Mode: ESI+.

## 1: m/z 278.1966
55.0548	7	C4H7+
69.0703	19	C5H9+
83.0857	40	C6H11+
111.0806	24	C7H11O+
129.0911	7	C7H13O2+
139.0755	7	C8H11O2+
157.0862	55
158.0895	5
175.0967	83	C8H15O4+
176.1000	7
225.1488	7	C13H21O3+ (loss of 2 H2O + NH3)
243.1594	100	C13H23O4+ (loss of H2O + NH3)
244.1628	15
261.1700	6	C13H25O5+ (loss of NH3)
Interpretation: Ion C13H28NO5+, likely [M+NH4]+ of C13H24O5; structure open. Retention time: 3.5 min.
Chance of each structure for C13H24O5 [M+NH4]+: 0.17 CC(C)(CO)COC(=O)CCCCCCC(=O)O (in silico); 0.08 8-(5-hydroxypentoxy)-8-oxooctanoic acid, O=C(O)CCCCCCC(=O)OCCCCCO; 0.75 other

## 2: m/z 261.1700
55.0548	21	C4H7+
69.0703	41	C5H9+
83.0858	94	C6H11+
111.0806	50	C7H11O+
129.0912	12	C7H13O2+
139.0755	16	C8H11O2+
157.0862	85	C8H13O3+
158.0895	7
175.0967	100	C8H15O4+ (loss of C5H10O)
176.1000	8
207.1383	6	C13H19O2+ (loss of 3 H2O)
225.1488	8	C13H21O3+ (loss of 2 H2O)
243.1594	77	C13H23O4+ (loss of H2O)
244.1628	11
Interpretation: Ion C13H25O5+, likely [M+H]+ of C13H24O5; structure open. Class: Hydroxy acids and derivatives. Retention time: 3.5 min.
Chance of each structure for C13H24O5 [M+H]+: 0.12 CC(C)(CO)COC(=O)CCCCCCC(=O)O (in silico); 0.06 8-(5-hydroxypentoxy)-8-oxooctanoic acid, O=C(O)CCCCCCC(=O)OCCCCCO; 0.82 other

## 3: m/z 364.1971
69.0703	9	C5H9+
87.0442	3
101.0599	7	C5H9O2+
105.0913	3
111.0442	14	C6H7O2+
115.0392	8	C5H7O3+
123.0806	3
129.0548	11	C6H9O3+
141.0911	3
147.0654	6	C6H11O4+
201.1124	18	C10H17O4+
215.1282	100	C11H19O4+
216.1316	10
233.1387	3
Interpretation: Ion C16H30NO8+, likely [M+NH4]+ of C16H26O8; structure open. Class: Carboxylic acids and derivatives. Retention time: 3.5 min.

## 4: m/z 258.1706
95.0856	6	C7H11+
125.0600	6	C7H9O2+
133.1014	8	C10H13+
135.1169	23	C10H15+
139.0756	8	C8H11O2+
163.1119	22	C11H15O+ (loss of C2H9NO3)
177.1277	7	C12H17O+ (loss of CH7NO3)
181.1222	6	C11H17O2+ (loss of C2H7NO2)
195.1382	6	C12H19O2+ (loss of CH5NO2)
205.1225	40	C13H17O2+ (loss of 2 H2O + NH3)
206.1259	7
223.1330	22	C13H19O3+ (loss of H2O + NH3)
241.1436	100	C13H21O4+ (loss of NH3)
242.1473	16
Interpretation: Ion C13H24NO4+, likely [M+NH4]+ of C13H20O4; structure open. Retention time: 3.5 min.

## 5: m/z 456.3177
59.0496	7	C3H7O+
72.0265	4
87.0443	20	C4H7O2+
89.0598	100	C4H9O2+
91.9037	4
101.0599	7	C5H9O2+
131.0702	5	C6H11O3+
133.0861	55	C6H13O3+
142.0709	4
177.1122	5	C8H17O4+
196.9290	4
280.3338	4
426.0138	4
437.8857	4
Interpretation: Ion C21H46NO9+, likely [M+NH4]+ of C21H42O9; structure open. Retention time: 3.5 min.

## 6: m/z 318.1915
69.0703	10	C5H9+
81.0702	8	C6H9+
95.0857	22	C7H11+
97.0648	8	C6H9O+
99.0442	14	C5H7O2+
109.1013	21	C8H13+
119.0856	25	C9H11+
123.0805	10	C8H11O+
137.0963	100	C9H13O+
155.1069	57	C9H15O2+
157.0857	8	C8H13O3+
277.0728	15
295.0830	21
301.1646	9	C15H25O6+ (loss of NH3)
Interpretation: Composition C15H28NO6+; not identified further. Retention time: 3.5 min.

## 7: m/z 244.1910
81.0701	11	C6H9+
83.0857	9	C6H11+
95.0856	10	C7H11+
97.1013	5	C7H13+
107.0857	8	C8H11+
121.1013	7	C9H13+
163.1483	15	C12H19+ (loss of CH7NO3)
173.1327	5	C13H17+ (loss of H9NO3)
180.1748	31	C12H22N+ (loss of CH2O2 + H2O)
181.1588	7	C12H21O+ (loss of CH5NO2)
198.1855	6	C12H24NO+ (loss of CH2O2)
208.1698	16	C13H22NO+ (loss of 2 H2O)
226.1805	100	C13H24NO2+ (loss of H2O)
227.1839	15
Interpretation: Ion C13H26NO3+, likely [M+H]+ of C13H25NO3; structure open. Class: Fatty Acyls. Retention time: 3.7 min.
Chance of each structure for C13H25NO3 [M+H]+: 0.21 13-amino-13-oxotridecanoic acid, NC(=O)CCCCCCCCCCCC(=O)O (in silico); 0.79 other

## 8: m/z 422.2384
67.0547	23	C5H7+
69.0703	62	C5H9+
85.0286	39	C4H5O2+
97.1013	30	C7H13+
125.0963	55	C8H13O+
131.0341	26	C5H7O4+
153.0912	36	C9H13O2+
171.1018	52	C9H15O3+
189.1123	53	C9H17O4+
199.0966	39	C10H15O4+
239.1644	23	C14H23O3+
257.1750	100	C14H25O4+
369.1912	29	C19H29O7+ (loss of 2 H2O + NH3)
387.2019	95	C19H31O8+ (loss of H2O + NH3)
Interpretation: Ion C19H36NO9+, likely [M+NH4]+ of C19H32O9; structure open. Retention time: 3.7 min.

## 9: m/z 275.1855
55.0548	11	C4H7+
69.0703	37	C5H9+
83.0857	16	C6H11+
97.1013	61	C7H13+
107.0856	15	C8H11+
125.0963	75	C8H13O+
126.0996	7
135.0806	7	C9H11O+
153.0912	7
171.1017	55	C9H15O3+
189.1123	61	C9H17O4+ (loss of C5H10O)
190.1156	6
257.1750	100	C14H25O4+ (loss of H2O)
258.1784	17
Interpretation: Ion C14H27O5+, likely [M+H]+ of C14H26O5; structure open. Class: Hydroxy acids and derivatives. Retention time: 3.7 min.
Chance of each structure for C14H26O5 [M+H]+: 0.30 neopentyl glycol azelate, CC(C)(CO)COC(=O)CCCCCCCC(=O)O; 0.09 9-(5-hydroxypentoxy)-9-oxononanoic acid, O=C(O)CCCCCCCC(=O)OCCCCCO; 0.61 other

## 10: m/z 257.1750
55.0548	16	C4H7+
67.0546	9	C5H7+
69.0703	94	C5H9+
83.0857	18	C6H11+
97.1013	67	C7H13+
107.0856	19	C8H11+
125.0963	76	C8H13O+
126.0996	7
135.0806	8	C9H11O+
171.1017	36	C9H15O3+ (loss of C5H10O)
189.1123	43	C9H17O4+ (loss of C5H8)
221.1538	9	C14H21O2+ (loss of 2 H2O)
239.1644	8	C14H23O3+ (loss of H2O)
257.1750	100	precursor
Interpretation: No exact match. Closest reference: Azelaic acid, O=C(O)CCCCCCCC(=O)O ([M+H]+ 189.1121), shifted by +68.0626 (+C5H8). Likely C14H24O4, observed as [M+H]+. The formula is firmer than the structure. Possibly an in-source product of scan 8. Retention time: 3.7 min.

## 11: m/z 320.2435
69.0703	13	C5H9+
74.0967	11
83.0856	9	C6H11+
125.0962	22	C8H13O+
129.0911	10	C7H13O2+
143.1062	8	C8H15O2+
171.1017	16	C9H15O3+
189.1123	16	C9H17O4+
233.0763	12
251.0874	24
252.0914	13
257.1748	100	C14H25O4+ (loss of C2H9NO)
258.1780	16
275.1855	10	C14H27O5+ (loss of C2H7N)
Interpretation: Ion C16H34NO5+, likely [M+NH4]+ of C16H30O5; structure open. Retention time: 3.7 min.
Chance of each structure for C16H30O5 [M+NH4]+: 0.14 Gemcabene, CC(C)(CCCCOCCCCC(C)(C)C(=O)O)C(=O)O; 0.07 O=C(O)CCCCCCCC(=O)OCCCCCCCO (in silico); 0.79 other

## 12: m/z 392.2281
69.0702	14	C5H9+
101.0599	3
111.0442	6	C6H7O2+
125.0599	8	C7H9O2+
129.0547	5	C6H9O3+
143.0704	19	C7H11O3+
149.0235	10	C8H5O3+
161.0809	5	C7H13O4+
215.1281	22	C11H19O4+
216.1314	3
229.1437	100	C12H21O4+
230.1470	14
247.1541	3
357.1910	7	C18H29O7+ (loss of H2O + NH3)
Interpretation: Ion C18H34NO8+, likely [M+NH4]+ of C18H30O8; structure open. Class: Carboxylic acids and derivatives. Retention time: 3.8 min.
Chance of each structure for C18H30O8 [M+NH4]+: 0.17 CC(C)(COC(=O)CCCCCC(=O)O)COC(=O)CCCCC(=O)O (in silico); 0.03 CC(CCOC(=O)CCCCC(=O)O)CCOC(=O)CCCCC(=O)O; 0.80 other

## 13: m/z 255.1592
69.0703	27	C5H9+
79.0545	12	C6H7+
81.0701	21	C6H9+
95.0856	29	C7H11+
123.0806	36	C8H11O+
125.0962	16	C8H13O+
149.0601	18
153.0912	26	C9H13O2+
189.1123	14	C9H17O4+ (loss of C5H6)
209.1537	62	C13H21O2+ (loss of CH2O2)
219.1384	28	C14H19O2+ (loss of 2 H2O)
221.1541	13
237.1490	32	C14H21O3+ (loss of H2O)
255.1594	100	precursor
Interpretation: Composition C14H23O4+; not identified further. Retention time: 3.9 min.

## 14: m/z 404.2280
69.0702	3
81.0701	5	C6H9+
95.0856	3
115.0391	4	C5H7O3+
123.0806	19	C8H11O+
141.0912	10	C8H13O2+
151.0755	8	C9H11O2+
169.0860	8	C9H13O3+
187.0966	18	C9H15O4+
201.1124	8	C10H17O4+
229.1437	3
255.1593	100	C14H23O4+
256.1628	16
273.1699	6	C14H25O5+
Interpretation: Ion C19H34NO8+, likely [M+NH4]+ of C19H30O8; structure open. Retention time: 3.9 min.

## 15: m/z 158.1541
55.9350	1
57.0704	8	C4H9+
102.0915	38	C5H12NO+ (loss of C4H8)
103.0948	2
113.9638	2
116.1071	1
128.9509	2
131.9744	1
158.1542	100	precursor
Interpretation: Ion C9H20NO+, likely [M+H]+ of C9H19NO; structure open. Retention time: 4.0 min.

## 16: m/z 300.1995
69.0703	19	C5H9+
79.0545	25	C6H7+
81.0701	30	C6H9+
93.0700	53	C7H9+
95.0856	21	C7H11+
107.0856	37	C8H11+
109.1013	20	C8H13+
121.1014	26	C9H13+
133.1012	18	C10H13+
139.0757	15	C8H11O2+
163.1483	100	C12H19+
187.1484	15	C14H19+
215.1283	20
283.1731	35	C16H27O2S+ (loss of NH3)
Interpretation: Composition C16H30NO2S+; not identified further. Retention time: 4.0 min.

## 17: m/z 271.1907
69.0703	83	C5H9+
81.0701	21	C6H9+
93.0700	15	C7H9+
95.0856	11	C7H11+
97.0648	8	C6H9O+
97.1014	9	C7H13+
121.1013	42	C9H13+
139.1119	52	C9H15O+
149.0963	6	C10H13O+
185.1173	17	C10H17O3+ (loss of C5H10O)
203.1278	40	C10H19O4+ (loss of C5H8)
235.1696	7	C15H23O2+ (loss of 2 H2O)
253.1803	9	C15H25O3+ (loss of H2O)
271.1906	100	precursor
Interpretation: Composition C15H27O4+; not identified further. Retention time: 4.0 min.

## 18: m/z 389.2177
57.0704	34	C4H9+
69.0703	20	C5H9+
83.0857	16	C6H11+
111.0808	12	C7H11O+
149.0237	45	C8H5O3+
155.1067	10	C9H15O2+
175.0967	23	C8H15O4+
215.1281	17	C11H19O4+
223.1444	11
229.1440	14	C12H21O4+
243.1595	100	C13H23O4+
244.1629	15
307.2018	12
316.2026	29
Interpretation: Ion C19H33O8+, likely [M+H]+ of C19H32O8; structure open. Class: Carboxylic acids and derivatives. Retention time: 4.0 min.

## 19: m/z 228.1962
55.0548	19	C4H7+
67.0546	32	C5H7+
69.0703	29	C5H9+
81.0701	46	C6H9+
83.0858	46	C6H11+
95.0856	100	C7H11+
97.1013	39	C7H13+
109.1013	66	C8H13+
119.0858	20	C9H11+
133.1013	26	C10H13+ (loss of C3H13NO2)
147.1169	18	C11H15+ (loss of C2H11NO2)
163.9652	17
175.1484	72	C13H19+ (loss of 2 H2O + NH3)
193.1587	24	C13H21O+ (loss of H2O + NH3)
Interpretation: Composition C13H26NO2+; not identified further. Retention time: 4.1 min.

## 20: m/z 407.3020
57.0704	4
223.1443	2
243.1593	2
307.2021	4	C17H27N2O3+
316.2023	8
390.2755	100	C22H36N3O3+ (loss of NH3)
391.2788	25
Interpretation: Ion C22H39N4O3+, likely [M+NH4]+ of C22H35N3O3; structure open. Class: Benzene and substituted derivatives. Retention time: 4.1 min.

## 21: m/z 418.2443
69.0703	7	C5H9+
111.0443	6	C6H7O2+
123.0806	22	C8H11O+
141.0912	10	C8H13O2+
151.0757	8	C9H11O2+
169.0862	11	C9H13O3+
173.0809	5	C8H13O4+
187.0967	24	C9H15O4+
215.1280	13	C11H19O4+
229.1437	6	C12H21O4+
241.1438	9	C13H21O4+
255.1594	100	C14H23O4+
256.1627	14
273.1701	10	C14H25O5+
Interpretation: Ion C20H36NO8+, likely [M+NH4]+ of C20H32O8; structure open. Retention time: 4.1 min.

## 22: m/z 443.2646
69.0703	24	C5H9+
97.1013	13	C7H13+
107.0856	6	C8H11+
123.0806	17	C8H11O+
125.0962	19	C8H13O+
151.0756	14	C9H11O2+
169.0862	8	C9H13O3+
171.1019	10	C9H15O3+
187.0967	7	C9H15O4+
189.1124	19	C9H17O4+
255.1592	9	C14H23O4+
257.1750	100	C14H25O4+
258.1784	20
425.2532	8	C23H37O7+ (loss of H2O)
Interpretation: Composition C23H39O8+; not identified further. Retention time: 4.1 min.

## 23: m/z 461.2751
69.0703	14	C5H9+
97.1013	10	C7H13+
123.0806	23	C8H11O+
125.0963	15	C8H13O+
151.0756	20	C9H11O2+
169.0861	13	C9H13O3+
171.1017	13	C9H15O3+
187.0966	14	C9H15O4+
189.1123	17	C9H17O4+
239.1644	6	C14H23O3+
255.1593	9	C14H23O4+
257.1750	100	C14H25O4+
258.1783	15
425.2543	5	C23H37O7+ (loss of 2 H2O)
Interpretation: Ion C23H41O9+, likely [M+H]+ of C23H40O9; structure open. Retention time: 4.1 min.

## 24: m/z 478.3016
69.0703	16	C5H9+
97.1013	12	C7H13+
123.0806	38	C8H11O+
125.0963	19	C8H13O+
141.0911	14	C8H13O2+
151.0756	21	C9H11O2+
169.0861	20	C9H13O3+
171.1015	15	C9H15O3+
187.0966	34	C9H15O4+
189.1123	23	C9H17O4+
255.1595	35	C14H23O4+
257.1751	100	C14H25O4+
258.1787	18
425.2533	18	C23H37O7+ (loss of 2 H2O + NH3)
Interpretation: Ion C23H44NO9+, likely [M+NH4]+ of C23H40O9; structure open. Retention time: 4.1 min.

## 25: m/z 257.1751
55.0548	15	C4H7+
67.0547	7	C5H7+
69.0703	77	C5H9+
81.0701	6	C6H9+
83.0858	14	C6H11+
97.1013	57	C7H13+
107.0857	17	C8H11+
125.0963	58	C8H13O+
135.0806	6	C9H11O+
171.1018	21	C9H15O3+ (loss of C5H10O)
189.1123	35	C9H17O4+ (loss of C5H8)
221.1540	6	C14H21O2+ (loss of 2 H2O)
239.1646	7	C14H23O3+ (loss of H2O)
257.1751	100	precursor
Interpretation: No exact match. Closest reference: Azelaic acid, O=C(O)CCCCCCCC(=O)O ([M+H]+ 189.1121), shifted by +68.0626 (+C5H8). Likely C14H24O4, observed as [M+H]+. Treat the relationship as a lead only. Possibly an in-source product of scan 22. Retention time: 4.1 min.

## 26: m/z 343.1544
85.0286	5	C4H5O2+
89.0599	3
95.0856	3
105.0336	63	C7H5O+
106.0369	4
137.0964	2
163.0756	100	C10H11O2+
164.0789	12
Interpretation: Composition C20H23O5+; not identified further. Class: Benzene and substituted derivatives. Retention time: 4.2 min.

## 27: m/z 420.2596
69.0703	17	C5H9+
97.1013	8	C7H13+
101.0599	4
111.0442	7	C6H7O2+
125.0963	13	C8H13O+
129.0548	4	C6H9O3+
171.1017	9	C9H15O3+
189.1123	18	C9H17O4+
215.1281	17	C11H19O4+
229.1437	3
243.1595	3
257.1750	100	C14H25O4+
258.1784	15
385.2225	9	C20H33O7+ (loss of H2O + NH3)
Interpretation: Ion C20H38NO8+, likely [M+NH4]+ of C20H34O8; structure open. Retention time: 4.2 min.
Chance of each structure for C20H34O8 [M+NH4]+: 0.21 CC(C)(COC(=O)CCCCCCCC(=O)O)COC(=O)CCCCC(=O)O (in silico); 0.79 other

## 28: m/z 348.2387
55.0548	8	C4H7+
83.0858	13	C6H11+
97.1013	48	C7H13+
107.0856	8	C8H11+
125.0963	69	C8H13O+
126.0996	7
139.1120	7	C9H15O+
143.1069	32	C8H15O2+
157.1226	7	C9H17O2+
171.1017	46	C9H15O3+
175.0969	13	C8H15O4+
189.1123	100	C9H17O4+
190.1155	8
313.2003	11
Interpretation: Ion C17H34NO6+, likely [M+NH4]+ of C17H30O6; structure open. Class: Fatty Acyls. Retention time: 4.2 min.

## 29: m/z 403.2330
69.0702	16	C5H9+
97.1013	9	C7H13+
101.0598	4	C5H9O2+
107.0857	3
111.0442	7	C6H7O2+
125.0963	16	C8H13O+
129.0547	5	C6H9O3+
147.0653	2
171.1017	10	C9H15O3+
189.1122	16	C9H17O4+
215.1281	15	C11H19O4+
257.1750	100	C14H25O4+
258.1784	16
385.2224	4	C20H33O7+ (loss of H2O)
Interpretation: Ion C20H35O8+, likely [M+H]+ of C20H34O8; structure open. Retention time: 4.2 min.
Chance of each structure for C20H34O8 [M+H]+: 0.18 CC(C)(COC(=O)CCCCCCCC(=O)O)COC(=O)CCCCC(=O)O (in silico); 0.82 other

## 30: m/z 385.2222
69.0702	34	C5H9+
83.0856	5	C6H11+
97.1013	24	C7H13+
101.0598	5	C5H9O2+
107.0857	6	C8H11+
111.0442	11	C6H7O2+
125.0963	25	C8H13O+
129.0547	8	C6H9O3+
171.1016	16	C9H15O3+
189.1123	23	C9H17O4+
215.1283	7	C11H19O4+
257.1750	100	C14H25O4+
258.1786	14
385.2222	8	precursor
Interpretation: Composition C20H33O7+; not identified further. Another ion of the same compound would help confirm this. Retention time: 4.2 min.

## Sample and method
Organism: Mus musculus
MS platform: Q Exactive
Material: serum
Method: C18 positive mode DDA Q Exactive
Dataset: Maternal Infant Mouse Antibiotics
